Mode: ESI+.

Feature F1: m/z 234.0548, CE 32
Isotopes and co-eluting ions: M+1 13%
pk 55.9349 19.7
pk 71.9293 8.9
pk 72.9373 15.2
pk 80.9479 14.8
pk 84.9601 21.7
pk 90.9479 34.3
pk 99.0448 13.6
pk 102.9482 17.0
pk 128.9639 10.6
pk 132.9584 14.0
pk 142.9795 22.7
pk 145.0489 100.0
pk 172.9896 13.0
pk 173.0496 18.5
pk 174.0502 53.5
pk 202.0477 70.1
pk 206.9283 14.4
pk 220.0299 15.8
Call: No annotation. Retention 14.4 min.

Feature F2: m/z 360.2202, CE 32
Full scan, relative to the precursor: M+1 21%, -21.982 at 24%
pk 67.0544 13.4 C5H7+
pk 69.0698 10.3 C5H9+
pk 81.0700 25.5 C6H9+
pk 83.0854 12.0 C6H11+
pk 95.0855 34.9 C7H11+
pk 107.0857 10.5 C8H11+
pk 109.1014 35.2 C8H13+
pk 119.0857 12.8 C9H11+
pk 121.1013 8.8 C9H13+
pk 122.0271 100.0 C3H8NO2S+
pk 123.1169 22.3 C9H15+
pk 133.1016 22.0 C10H13+
pk 147.1163 12.0 C11H15+
pk 165.1635 37.3 C12H21+
pk 189.1638 81.2 C14H21+
pk 207.1742 61.1 C14H23O+
pk 239.2005 13.7 C15H27O2+
pk 360.2250 22.5
Call: C18H34NO4S+; most likely C18H33NO4S as [M+H]+. No structure assigned. Class: Carboxylic acids and derivatives. Estimated probability 0.97. Retention 13.9 min.

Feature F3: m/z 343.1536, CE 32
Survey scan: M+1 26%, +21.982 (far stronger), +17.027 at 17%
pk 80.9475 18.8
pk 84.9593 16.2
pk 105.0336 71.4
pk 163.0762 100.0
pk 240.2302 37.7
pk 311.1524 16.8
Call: No confident match or formula. Retention 14.2 min.

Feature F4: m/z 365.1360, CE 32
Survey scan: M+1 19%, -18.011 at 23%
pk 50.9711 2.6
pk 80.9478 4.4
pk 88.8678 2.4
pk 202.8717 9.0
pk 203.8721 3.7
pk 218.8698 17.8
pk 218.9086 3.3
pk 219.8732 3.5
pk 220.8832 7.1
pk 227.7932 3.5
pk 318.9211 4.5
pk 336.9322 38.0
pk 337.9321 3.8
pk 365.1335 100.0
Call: No annotation. Retention 14.3 min.

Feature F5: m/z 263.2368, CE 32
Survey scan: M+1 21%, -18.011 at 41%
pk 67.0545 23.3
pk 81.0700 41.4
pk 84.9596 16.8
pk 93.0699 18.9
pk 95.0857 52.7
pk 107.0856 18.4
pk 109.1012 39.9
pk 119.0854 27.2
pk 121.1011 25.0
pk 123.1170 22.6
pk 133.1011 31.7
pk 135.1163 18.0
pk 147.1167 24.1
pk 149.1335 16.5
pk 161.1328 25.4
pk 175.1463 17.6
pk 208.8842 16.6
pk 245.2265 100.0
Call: Unknown. Retention 14.3 min.

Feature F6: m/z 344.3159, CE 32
pk 57.0703 2.8
pk 71.0855 2.2
pk 86.0962 2.2
pk 102.0908 4.2 C5H12NO+
pk 120.1019 5.3 C5H14NO2+
pk 255.2318 100.0 C16H31O2+ loss of C4H11NO
pk 296.9550 2.7
Call: The ion is C20H42NO3+. Estimated probability 0.98. Retention 13.9 min.

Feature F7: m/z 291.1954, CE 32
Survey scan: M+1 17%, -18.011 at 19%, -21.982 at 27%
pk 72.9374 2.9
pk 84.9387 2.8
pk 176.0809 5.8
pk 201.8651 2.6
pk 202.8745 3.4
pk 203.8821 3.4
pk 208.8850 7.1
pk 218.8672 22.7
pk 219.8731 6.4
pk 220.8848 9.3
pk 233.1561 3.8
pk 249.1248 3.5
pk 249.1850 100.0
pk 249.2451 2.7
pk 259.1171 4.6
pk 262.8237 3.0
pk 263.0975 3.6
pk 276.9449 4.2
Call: Unknown. Retention 13.8 min.

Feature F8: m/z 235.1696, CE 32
pk 57.0701 9.9 C4H9+
pk 80.9473 1.1
pk 81.0700 0.9 C6H9+
pk 84.9594 2.6
pk 100.9912 0.9
pk 106.9640 2.3
pk 123.0803 0.9 C8H11O+
pk 140.8951 3.6
pk 158.9064 2.4
pk 176.9159 1.2
pk 179.1071 17.2 C11H15O2+ loss of C4H8
pk 188.9163 1.6
pk 189.0455 1.8
pk 206.9271 4.4
pk 207.0542 2.9
pk 221.0293 1.4
pk 221.0735 1.1
pk 235.1696 100.0 C15H23O2+ (precursor)
Call: The ion is C15H23O2+. Estimated probability 0.96. Retention 14.2 min.
Possible structures for C15H22O2 [M+H]+ (probability): 16% Petasol, C=C(C)C1CC2(C)C(=CC1=O)CCC(O)C2C; 11% 3,5-Ditert-butyl-4-hydroxybenzaldehyde, CC(C)(C)c1cc(C=O)cc(C(C)(C)C)c1O; 73% something else

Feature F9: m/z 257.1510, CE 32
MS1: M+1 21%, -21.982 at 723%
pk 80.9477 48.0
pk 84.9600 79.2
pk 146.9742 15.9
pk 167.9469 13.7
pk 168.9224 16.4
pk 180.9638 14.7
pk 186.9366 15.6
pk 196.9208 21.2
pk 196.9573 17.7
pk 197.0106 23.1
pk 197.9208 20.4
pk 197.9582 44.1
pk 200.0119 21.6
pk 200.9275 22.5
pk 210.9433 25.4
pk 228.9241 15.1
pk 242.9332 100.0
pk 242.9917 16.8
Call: Unknown. Retention 13.9 min.

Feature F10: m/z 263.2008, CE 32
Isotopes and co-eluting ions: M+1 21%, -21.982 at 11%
pk 84.9600 6.9
pk 91.0541 10.8 C7H7+
pk 93.0700 7.6 C7H9+
pk 95.0859 6.1 C7H11+
pk 105.0701 20.8 C8H9+
pk 107.0858 6.6 C8H11+
pk 119.0856 31.9 C9H11+
pk 133.1014 31.8 C10H13+
pk 147.0802 8.2 C10H11O+
pk 147.1167 17.7 C11H15+
pk 161.0965 5.6 C11H13O+
pk 175.1491 6.1 C13H19+ loss of C4H8O2
pk 187.1485 9.7 C14H19+ loss of C3H8O2
pk 189.1639 100.0 C14H21+ loss of C3H6O2
pk 203.1796 44.3 C15H23+ loss of C2H4O2
pk 213.1636 10.8 C16H21+ loss of CH6O2
pk 231.1744 38.0 C16H23O+ loss of CH4O
pk 263.2009 97.8 C17H27O2+ (precursor)
Call: The ion is C17H27O2+. Estimated probability 1.00. Retention 13.9 min.

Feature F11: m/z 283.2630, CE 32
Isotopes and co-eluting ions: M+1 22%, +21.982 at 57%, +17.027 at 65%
pk 55.0542 0.8 C4H7+
pk 57.0702 5.3 C4H9+
pk 67.0539 1.0 C5H7+
pk 69.0697 2.0 C5H9+
pk 71.0855 4.1 C5H11+
pk 73.0283 0.9 C3H5O2+
pk 81.0698 1.8 C6H9+
pk 83.0850 1.7 C6H11+
pk 84.9595 2.4
pk 85.1008 2.0 C6H13+
pk 95.0858 3.0 C7H11+
pk 97.1014 1.3 C7H13+
pk 109.1009 1.2 C8H13+
pk 135.1177 0.9 C10H15+
pk 223.9964 0.8
pk 255.8862 1.4
pk 269.8933 0.9
pk 283.2634 100.0 C18H35O2+ (precursor)
Call: The ion is C18H35O2+. Estimated probability 1.00. Retention 14.4 min.
Possible structures for C18H36O3 [M+H-H2O]+ (probability): 28% 2-Hydroxyethyl palmitate, CCCCCCCCCCCCCCCC(=O)OCCO; 72% something else

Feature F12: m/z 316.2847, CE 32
pk 56.0499 6.1 C3H6N+
pk 57.0702 38.3 C4H9+
pk 70.0654 22.5 C4H8N+
pk 71.0857 29.4 C5H11+
pk 74.0601 50.1 C3H8NO+
pk 79.0747 8.7
pk 84.9596 15.4
pk 85.1012 18.7 C6H13+
pk 88.0758 74.6 C4H10NO+
pk 102.0912 12.2 C5H12NO+
pk 106.0864 100.0 C4H12NO2+
pk 116.0703 9.8 C5H10NO2+
pk 134.0814 68.4 C5H12NO3+
pk 256.2633 23.3 C16H34NO+ loss of C2H4O2
pk 298.3121 26.6
Call: The ion is C18H38NO3+. Estimated probability 1.00. Retention 13.8 min.
Possible structures for C18H37NO3 [M+H]+ (probability): 25% N,N-bis(2-hydroxyethyl)tetradecanamide, CCCCCCCCCCCCCC(=O)N(CCO)CCO; 75% something else

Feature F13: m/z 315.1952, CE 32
pk 57.0699 30.4 C4H9+
pk 67.0546 15.3 C5H7+
pk 71.0855 36.7 C5H11+
pk 81.0699 24.5 C6H9+
pk 93.0701 12.2 C7H9+
pk 95.0854 18.9 C7H11+
pk 117.0700 9.8 C9H9+
pk 121.1021 18.9 C9H13+
pk 123.1167 10.0 C9H15+
pk 141.0914 12.5 C8H13O2+
pk 141.1277 64.9 C9H17O+
pk 157.1013 11.3 C12H13+
pk 201.1271 15.7 C14H17O+
pk 213.1273 11.8 C15H17O+
pk 279.2322 40.8
pk 297.1842 67.6 C20H25O2+ loss of H2O
pk 301.0630 32.2
pk 315.1970 100.0 C20H27O3+ (precursor)
Call: The ion is C20H27O3+. Estimated probability 0.99. Retention 14.2 min.
Possible structures for C20H28O4 [M+H-H2O]+ (probability): 23% PGB3 (LMFA03010141), CCC=CCC(O)C=CC1=C(CC=CCCCC(=O)O)C(=O)CC1; 77% something else

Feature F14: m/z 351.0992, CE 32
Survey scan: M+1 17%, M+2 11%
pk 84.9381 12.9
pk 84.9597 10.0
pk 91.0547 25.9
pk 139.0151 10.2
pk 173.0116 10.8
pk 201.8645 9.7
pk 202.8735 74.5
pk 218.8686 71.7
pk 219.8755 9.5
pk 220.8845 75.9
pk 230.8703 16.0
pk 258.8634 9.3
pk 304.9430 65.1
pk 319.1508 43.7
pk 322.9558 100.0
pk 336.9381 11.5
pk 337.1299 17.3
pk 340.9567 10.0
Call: Unassigned. Retention 14.3 min.

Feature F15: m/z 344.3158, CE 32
pk 57.0703 3.2
pk 69.0698 2.0
pk 71.0863 3.4
pk 80.9484 3.4
pk 85.1007 2.0
pk 88.0754 4.5 C4H10NO+
pk 202.8747 4.1
pk 218.8663 3.0
pk 220.8807 3.0
pk 255.2322 100.0 C16H31O2+ loss of C4H11NO
pk 255.2933 2.6
pk 278.9431 5.8
pk 296.9544 10.3
pk 302.9432 2.9
pk 314.9685 3.0
pk 315.8810 4.1
pk 344.3139 49.0 C20H42NO3+ (precursor)
Call: The ion is C20H42NO3+. Estimated probability 0.98. Retention 14.0 min.

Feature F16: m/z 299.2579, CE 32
pk 57.0700 63.0 C4H9+
pk 69.0698 84.9 C5H9+
pk 71.0857 51.5 C5H11+
pk 81.0698 83.0 C6H9+
pk 83.0852 84.8 C6H11+
pk 95.0855 99.1 C7H11+
pk 97.1014 100.0 C7H13+
pk 109.1020 68.3 C8H13+
pk 111.1174 48.4 C8H15+
pk 119.0854 35.9 C9H11+
pk 133.1017 35.6 C10H13+
pk 141.1281 31.0 C9H17O+
pk 155.1436 35.2 C10H19O+
pk 175.1476 33.9
pk 245.2277 68.2
pk 255.8614 48.6
pk 263.2370 69.7 C18H31O+ loss of 2 H2O
pk 285.0261 37.3
Call: The ion is C18H35O3+. Estimated probability 1.00. Retention 14.3 min.

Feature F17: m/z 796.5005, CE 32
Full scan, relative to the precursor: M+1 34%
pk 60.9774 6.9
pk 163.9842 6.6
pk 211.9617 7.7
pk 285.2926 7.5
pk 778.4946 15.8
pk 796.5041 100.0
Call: Not annotated. Retention 13.8 min.

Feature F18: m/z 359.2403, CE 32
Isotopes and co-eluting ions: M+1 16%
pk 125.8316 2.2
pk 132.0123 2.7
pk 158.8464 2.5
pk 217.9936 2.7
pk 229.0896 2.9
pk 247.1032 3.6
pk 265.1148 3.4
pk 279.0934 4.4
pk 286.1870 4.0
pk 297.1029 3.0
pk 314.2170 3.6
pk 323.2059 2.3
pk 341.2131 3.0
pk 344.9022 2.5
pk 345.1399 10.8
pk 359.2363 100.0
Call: Unknown. Retention 13.8 min.

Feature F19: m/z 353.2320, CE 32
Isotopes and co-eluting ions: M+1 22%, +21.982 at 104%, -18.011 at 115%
pk 67.0543 4.0 C5H7+
pk 95.0861 3.9 C7H11+
pk 107.0858 7.1 C8H11+
pk 109.1013 9.5 C8H13+
pk 131.0853 4.4 C10H11+
pk 145.1016 3.9 C11H13+
pk 147.1168 3.4 C11H15+
pk 159.1172 4.9 C12H15+
pk 201.1290 3.9
pk 233.1539 5.4 C15H21O2+
pk 271.2065 4.0 C19H27O+ loss of CH6O4
pk 281.1900 5.6 C20H25O+ loss of H8O4
pk 289.2176 4.5
pk 299.2001 28.3 C20H27O2+ loss of 3 H2O
pk 317.2108 62.2 C20H29O3+ loss of 2 H2O
pk 317.2943 3.5
pk 335.2226 53.8 C20H31O4+ loss of H2O
pk 353.2324 100.0 C20H33O5+ (precursor)
Call: The ion is C20H33O5+. Estimated probability 1.00. Retention 14.0 min.

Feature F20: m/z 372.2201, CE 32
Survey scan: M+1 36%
pk 68.0109 11.1
pk 69.0702 13.9 C5H9+
pk 79.0543 21.4 C6H7+
pk 80.9484 21.3
pk 81.0707 17.3 C6H9+
pk 93.0700 25.3 C7H9+
pk 95.0851 18.5 C7H11+
pk 121.1002 17.6
pk 122.0272 76.4 C3H8NO2S+
pk 132.0115 26.9 C4H6NO2S+
pk 135.1167 18.7 C10H15+
pk 191.1801 54.7 C14H23+
pk 191.2175 11.6
pk 215.1795 14.9 C16H23+
pk 312.1994 42.8 C17H30NO2S+ loss of C2H4O2
pk 326.2148 36.9 C18H32NO2S+ loss of CH2O2
pk 372.2210 100.0 C19H34NO4S+ (precursor)
Call: Ion formula probably C19H34NO4S+. Estimated probability 0.65. Retention 14.0 min.

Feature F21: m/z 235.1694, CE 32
pk 57.0702 8.9 C4H9+
pk 80.9477 1.0
pk 84.9596 2.7
pk 100.9910 1.4
pk 104.9482 1.7
pk 106.9635 1.9
pk 140.8956 1.9
pk 145.0177 1.1
pk 158.9057 1.4
pk 163.0274 1.4
pk 176.9145 1.2
pk 179.1068 18.8 C11H15O2+ loss of C4H8
pk 188.9169 1.7
pk 189.0439 1.6
pk 203.0529 0.9
pk 206.9256 3.6
pk 207.0538 2.4
pk 235.1695 100.0 C15H23O2+ (precursor)
Call: The ion is C15H23O2+. Estimated probability 0.98. Retention 14.1 min.
Possible structures for C15H22O2 [M+H]+ (probability): 18% Petasol, C=C(C)C1CC2(C)C(=CC1=O)CCC(O)C2C; 15% 3,5-Ditert-butyl-4-hydroxybenzaldehyde, CC(C)(C)c1cc(C=O)cc(C(C)(C)C)c1O; 4% 3,5-Di-tert-butylsalicylaldehyde, CC(C)(C)c1cc(C=O)c(O)c(C(C)(C)C)c1; 63% something else

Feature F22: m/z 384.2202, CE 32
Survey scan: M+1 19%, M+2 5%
pk 79.0540 12.7 C6H7+
pk 81.0698 19.1 C6H9+
pk 91.0542 25.5 C7H7+
pk 93.0699 13.6 C7H9+
pk 95.0853 15.3 C7H11+
pk 105.0698 50.9 C8H9+
pk 119.0854 53.9 C9H11+
pk 121.1012 13.2 C9H13+
pk 122.0271 52.4 C3H8NO2S+
pk 123.1169 13.2 C9H15+
pk 133.1010 36.2 C10H13+
pk 147.0807 22.6 C10H11O+
pk 147.1171 35.3 C11H15+
pk 161.1326 12.1 C12H17+
pk 189.1638 100.0 C14H21+
pk 203.1796 42.4 C15H23+
pk 231.1740 30.3 C16H23O+
pk 384.2184 13.5 C20H34NO4S+ (precursor)
Call: C20H34NO4S+; most likely C20H33NO4S as [M+H]+. No structure assigned. Estimated probability 0.72. Retention 14.0 min.

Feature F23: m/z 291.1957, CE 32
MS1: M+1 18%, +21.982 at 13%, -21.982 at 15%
pk 233.1532 4.1 C15H21O2+ loss of C3H6O
pk 249.1850 100.0 C16H25O2+ loss of C2H2O
pk 291.1964 51.0 C18H27O3+ (precursor)
Call: The ion is C18H27O3+. Estimated probability 1.00. Retention 13.8 min.

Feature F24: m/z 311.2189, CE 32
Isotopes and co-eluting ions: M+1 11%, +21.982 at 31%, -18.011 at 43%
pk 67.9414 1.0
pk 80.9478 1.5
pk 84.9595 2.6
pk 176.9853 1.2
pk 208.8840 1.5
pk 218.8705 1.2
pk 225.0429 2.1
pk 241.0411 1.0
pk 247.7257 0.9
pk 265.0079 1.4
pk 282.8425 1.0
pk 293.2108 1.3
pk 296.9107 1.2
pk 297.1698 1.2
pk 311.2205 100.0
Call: Unknown. Retention 14.1 min.

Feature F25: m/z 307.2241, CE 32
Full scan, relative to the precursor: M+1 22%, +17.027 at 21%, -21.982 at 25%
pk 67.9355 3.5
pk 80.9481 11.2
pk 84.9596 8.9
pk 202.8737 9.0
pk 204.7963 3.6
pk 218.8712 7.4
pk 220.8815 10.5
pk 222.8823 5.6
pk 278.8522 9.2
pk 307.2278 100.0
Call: Unknown. Retention 14.3 min.

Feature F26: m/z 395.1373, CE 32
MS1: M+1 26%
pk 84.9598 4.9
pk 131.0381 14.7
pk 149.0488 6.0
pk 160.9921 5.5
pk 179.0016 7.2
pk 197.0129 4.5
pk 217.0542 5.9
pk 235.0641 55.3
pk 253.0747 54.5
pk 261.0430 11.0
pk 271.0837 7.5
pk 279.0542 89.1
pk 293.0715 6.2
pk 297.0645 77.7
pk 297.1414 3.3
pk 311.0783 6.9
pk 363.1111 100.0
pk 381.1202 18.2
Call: No confident match or formula. Retention 14.4 min.

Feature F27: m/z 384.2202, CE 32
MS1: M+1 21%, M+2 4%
pk 69.0701 3.9 C5H9+
pk 80.9476 3.9
pk 81.0702 5.1 C6H9+
pk 86.0060 8.1 C3H4NS+
pk 91.0545 4.0 C7H7+
pk 95.0863 5.7 C7H11+
pk 109.1018 4.6 C8H13+
pk 119.0867 7.0
pk 130.0872 13.2 C6H12NO2+
pk 132.0114 36.0 C4H6NO2S+
pk 160.0415 4.8
pk 189.1643 11.9 C14H21+
pk 206.0489 7.2 C7H12NO4S+
pk 264.1773 10.8 C16H26NS+
pk 310.1826 49.9 C17H28NO2S+ loss of C3H6O2
pk 326.9265 4.0
pk 338.2140 41.4 C19H32NO2S+ loss of CH2O2
pk 384.2199 100.0 C20H34NO4S+ (precursor)
Call: C20H34NO4S+; most likely C20H33NO4S as [M+H]+. No structure assigned. Estimated probability 0.94. Retention 13.9 min.

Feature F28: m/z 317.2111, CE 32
pk 57.0702 8.1 C4H9+
pk 71.0858 5.9 C5H11+
pk 88.0758 14.0
pk 106.0863 18.5
pk 107.0880 7.8
pk 131.0859 5.4 C10H11+
pk 135.0811 5.4 C9H11O+
pk 147.0803 6.3 C10H11O+
pk 159.0812 8.1 C11H11O+
pk 173.0965 6.4 C12H13O+
pk 201.0914 10.7 C13H13O2+
pk 205.0858 18.0 C12H13O3+
pk 215.1445 9.7
pk 233.1554 11.7
pk 271.2052 7.8 C19H27O+ loss of CH2O2
pk 281.1889 13.0
pk 299.2013 49.1 C20H27O2+ loss of H2O
pk 317.2110 100.0 C20H29O3+ (precursor)
Call: The ion is C20H29O3+. Estimated probability 1.00. Retention 14.0 min.
Possible structures (probability): 27% 15-deoxy-PGJ2, CCCCCC=CC=C1C(=O)C=CC1CC=CCCCC(=O)O as [M+H]+; 11% delta-12-PGJ2 (LMFA03010020), CCCCCC(O)CC=C1C(=O)C=CC1CC=CCCCC(=O)O as [M+H-H2O]+; 9% Prostaglandin E2, CCCCCC(O)C=CC1C(O)CC(=O)C1CC=CCCCC(=O)O as [M+H-2H2O]+; 7% 15-deoxy-Delta(12,14)-prostaglandin A2, CCCCCC=CC=C1C=CC(=O)C1CC=CCCCC(=O)O as [M+H]+; 46% something else

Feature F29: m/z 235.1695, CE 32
pk 57.0701 9.6 C4H9+
pk 81.0694 1.4 C6H9+
pk 84.9597 2.8
pk 95.0854 2.4 C7H11+
pk 104.9484 1.2
pk 106.9637 2.5
pk 140.8952 4.1
pk 158.9057 2.5
pk 176.9153 1.6
pk 179.1070 18.3 C11H15O2+ loss of C4H8
pk 188.9172 2.1
pk 189.0426 2.5
pk 203.0559 1.8
pk 206.9271 5.4
pk 207.0546 3.5
pk 220.9485 1.2
pk 224.9373 1.6
pk 235.1697 100.0 C15H23O2+ (precursor)
Call: The ion is C15H23O2+. Estimated probability 0.99. Retention 14.3 min.
Possible structures for C15H22O2 [M+H]+ (probability): 22% Petasol, C=C(C)C1CC2(C)C(=CC1=O)CCC(O)C2C; 9% 3,5-Ditert-butyl-4-hydroxybenzaldehyde, CC(C)(C)c1cc(C=O)cc(C(C)(C)C)c1O; 69% something else

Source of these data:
Sample origin: Homo sapiens
MS platform: Thermo Q Exactive HF-X Orbitrap
Sample metadata: birth outcome: Not-live birth; material: seminal plasma; clinical group: low semen quality; chromatography: Reversed phase; Acquity UPLC HSS T3 C18 (100 x 2.1mm, 1.8um); seminal quality: LSQ
Title: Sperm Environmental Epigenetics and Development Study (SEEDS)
